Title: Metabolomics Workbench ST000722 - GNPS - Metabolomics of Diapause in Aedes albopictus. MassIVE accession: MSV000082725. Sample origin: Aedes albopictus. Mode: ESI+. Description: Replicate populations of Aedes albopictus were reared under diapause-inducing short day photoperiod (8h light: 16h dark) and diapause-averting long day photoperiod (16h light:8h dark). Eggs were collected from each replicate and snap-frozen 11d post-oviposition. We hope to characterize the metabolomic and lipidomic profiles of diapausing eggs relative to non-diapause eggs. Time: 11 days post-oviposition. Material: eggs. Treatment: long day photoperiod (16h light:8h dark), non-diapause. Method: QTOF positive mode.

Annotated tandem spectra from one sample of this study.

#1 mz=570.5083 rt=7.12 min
271.228 : 118 [C16H31O3+]
299.259 : 448 [C18H35O3+]
311.259 : 426 [C19H35O3+]
339.290 : 150 [C21H39O3+]
535.473 : 999 [C34H63O4+]
553.485 : 110 [C34H65O5+]
570.514 : 447 [C34H68NO5+ precursor]
Interpretation: DG 31:1, C34H64O5, [M+NH4]+; diacylglycerol by its class-specific fragments. Only the total of carbons and double bonds is known.

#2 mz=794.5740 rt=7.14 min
184.074 : 999 [C5H15NO4P+]
367.323 : 50
653.552 : 811 [C43H73O4+]
Interpretation: The ion is C45H81NO8P+. Likely class: Glycerophospholipids. Estimated probability 0.99.

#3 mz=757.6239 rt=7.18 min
184.073 : 454 [C5H15NO4P+]
577.576 : 65
595.587 : 103
598.558 : 19 [C40H72NO2+]
739.611 : 103 [C43H84N2O5P+]
757.623 : 999 [C43H86N2O6P+ precursor]
Interpretation: [M+H]+ of SM 38:2;O2, C43H85N2O6P (rule-based lipid annotation).

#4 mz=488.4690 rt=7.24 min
117.055 : 53 [C5H9O3+]
453.431 : 999 [C29H57O3+]
471.442 : 151 [C29H59O4+]
488.469 : 203 [C29H62NO4+ precursor]
Interpretation: The ion is C29H62NO4+. Likely class: Glycerolipids. Estimated probability 1.00.

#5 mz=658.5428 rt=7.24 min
201.164 : 33 [C15H21+]
203.180 : 30 [C15H23+]
267.212 : 53 [C20H27+]
269.226 : 43 [C20H29+]
285.221 : 82 [C20H29O+]
287.238 : 57 [C20H31O+]
337.275 : 528 [C21H37O3+]
339.291 : 652
359.258 : 114 [C23H35O3+]
361.274 : 98 [C23H37O3+]
623.505 : 179 [C41H67O4+]
641.517 : 424 [C41H69O5+]
658.543 : 999 [C41H72NO5+ precursor]
Interpretation: The ion is C41H72NO5+. Likely class: Glycerolipids. Estimated probability 1.00.

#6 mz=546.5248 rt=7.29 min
206.190 : 999 [C14H24N+]
234.222 : 53 [C16H28N+]
340.358 : 47 [C22H46NO+]
528.515 : 795 [C36H66NO+]
546.525 : 658 [C36H68NO2+ precursor]
Interpretation: The ion is C36H68NO2+. Likely class: Fatty Acyls. Estimated probability 1.00.

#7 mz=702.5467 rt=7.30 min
184.074 : 20 [C5H15NO4P+]
294.318 : 16
307.298 : 17 [C21H39O+]
311.260 : 359 [C19H35O3+]
313.272 : 16 [C19H37O3+]
339.290 : 118 [C21H39O3+]
364.262 : 59
392.292 : 202 [C20H43NO4P+]
434.278 : 18
561.522 : 157 [C37H69O3+]
684.529 : 20 [C39H75NO6P+]
702.547 : 999 [C39H77NO7P+ precursor]
Interpretation: The ion is C39H77NO7P+. Likely class: Glycerophospholipids. Estimated probability 1.00.

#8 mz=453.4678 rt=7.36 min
55.057 : 14
67.056 : 35
69.070 : 20 [C5H9+]
71.052 : 22
71.091 : 19
81.070 : 58 [C6H9+]
83.087 : 45 [C6H11+]
95.086 : 93 [C7H11+]
97.103 : 23
109.096 : 14
109.107 : 29
111.117 : 18 [C8H15+]
123.116 : 59 [C9H15+]
125.131 : 29
137.131 : 61 [C10H17+]
139.150 : 31
139.155 : 22
153.164 : 18 [C11H21+]
181.198 : 15
417.445 : 137 [C30H57+]
435.454 : 314 [C30H59O+]
453.464 : 999 [C30H61O2+ precursor]
Interpretation: The ion is C30H61O2+. Likely class: Fatty Acyls. Estimated probability 0.99.
